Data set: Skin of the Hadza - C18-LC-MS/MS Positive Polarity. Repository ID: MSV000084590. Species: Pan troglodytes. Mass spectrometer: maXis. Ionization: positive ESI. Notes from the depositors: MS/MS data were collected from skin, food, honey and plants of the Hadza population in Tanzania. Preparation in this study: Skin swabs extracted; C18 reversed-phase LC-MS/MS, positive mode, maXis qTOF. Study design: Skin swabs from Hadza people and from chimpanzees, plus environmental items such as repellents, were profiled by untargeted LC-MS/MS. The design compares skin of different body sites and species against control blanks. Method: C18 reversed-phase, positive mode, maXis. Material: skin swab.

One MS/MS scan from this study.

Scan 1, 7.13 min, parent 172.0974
97.089 100;
113.975 46;
114.093 74 "C6H12NO+";
144.013 7
ID: Likely formula C8H13NO3 ([M+H]+, ion C8H14NO3+). (p = 0.91)
